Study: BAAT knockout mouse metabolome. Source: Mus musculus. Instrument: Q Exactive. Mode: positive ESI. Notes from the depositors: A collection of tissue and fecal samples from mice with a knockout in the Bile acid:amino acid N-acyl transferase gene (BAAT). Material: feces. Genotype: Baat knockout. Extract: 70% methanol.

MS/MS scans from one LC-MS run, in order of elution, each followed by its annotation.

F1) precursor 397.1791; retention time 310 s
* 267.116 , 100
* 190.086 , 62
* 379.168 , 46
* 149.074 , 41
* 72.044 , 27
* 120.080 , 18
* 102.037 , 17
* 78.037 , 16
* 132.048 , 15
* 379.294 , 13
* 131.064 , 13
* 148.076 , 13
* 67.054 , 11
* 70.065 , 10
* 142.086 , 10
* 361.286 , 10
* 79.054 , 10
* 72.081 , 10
C19H29N2O5S+; most likely C19H28N2O5S as [M+H]+. No structure assigned.
Peaks: 379.168 C19H27N2O4S+ (H2O lost); 267.116 C13H19N2O2S+; 190.086 C11H12NO2+; 149.074 C5H13N2OS+; 148.076 C9H10NO+; 142.086 C7H12NO2+; 132.048 C5H10NOS+; 131.064 C5H11N2S+; 120.080 C8H10N+; 102.037 C4H8NS+; 79.054 C6H7+; 78.037 C2H8NS+; 72.081 C4H10N+; 72.044 C3H6NO+; 70.065 C4H8N+; 67.054 C5H7+
Possible structures for C19H28N2O5S [M+H]+ (probability): 0.24 CC(C)(CO)C(O)C(=O)NCCC(=O)NCCSC(=O)Cc1ccccc1 (in silico); 0.76 something else

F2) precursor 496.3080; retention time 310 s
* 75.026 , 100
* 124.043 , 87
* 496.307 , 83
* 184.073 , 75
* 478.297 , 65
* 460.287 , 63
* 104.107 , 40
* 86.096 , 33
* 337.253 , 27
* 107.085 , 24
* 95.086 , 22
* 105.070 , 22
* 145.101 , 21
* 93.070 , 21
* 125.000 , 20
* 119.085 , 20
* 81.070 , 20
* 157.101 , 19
Level 4: C27H45NO5S | [M+H]+.
Peaks: 496.307 C27H46NO5S+ precursor; 478.297 C27H44NO4S+ (H2O lost); 460.287 C27H42NO3S+ (2 H2O lost); 337.253 C24H33O+; 184.073 C9H12O4+•; 157.101 C12H13+; 145.101 C11H13+; 124.043 C3H10NO2S+; 119.085 C9H11+; 107.085 C8H11+; 105.070 C8H9+; 104.107 C5H14NO+; 95.086 C7H11+; 93.070 C7H9+; 86.096 C5H12N+; 81.070 C6H9+; 75.026 C3H7S+

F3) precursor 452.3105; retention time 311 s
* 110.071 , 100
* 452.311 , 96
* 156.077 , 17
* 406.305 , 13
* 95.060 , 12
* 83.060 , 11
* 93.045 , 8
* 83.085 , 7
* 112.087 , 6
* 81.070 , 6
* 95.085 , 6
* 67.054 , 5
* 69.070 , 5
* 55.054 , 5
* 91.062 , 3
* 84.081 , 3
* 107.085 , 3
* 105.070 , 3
C24H42N3O5+; most likely C24H41N3O5 as [M+H]+. No structure assigned. Class: Carboxylic acids and derivatives.
Peaks: 452.311 C24H42N3O5+ precursor; 406.305 C23H40N3O3+ (CH2O2 lost); 156.077 C6H10N3O2+; 112.087 C5H10N3+; 110.071 C5H8N3+; 95.085 C7H11+; 95.060 C5H7N2+; 93.045 C5H5N2+; 83.085 C6H11+; 83.060 C4H7N2+; 81.070 C6H9+; 69.070 C5H9+; 67.054 C5H7+; 55.054 C4H7+
Possible structures for C24H41N3O5 [M+H]+ (probability): 0.09 O=C(O)CCCCCCCCCCCCCCCCC(=O)NC(Cc1cnc[nH]1)C(=O)O (in silico); 0.05 O=C(CCCCCCCC1OC1CCCCCCCCO)NC(Cc1cnc[nH]1)C(=O)O (in silico); 0.86 something else
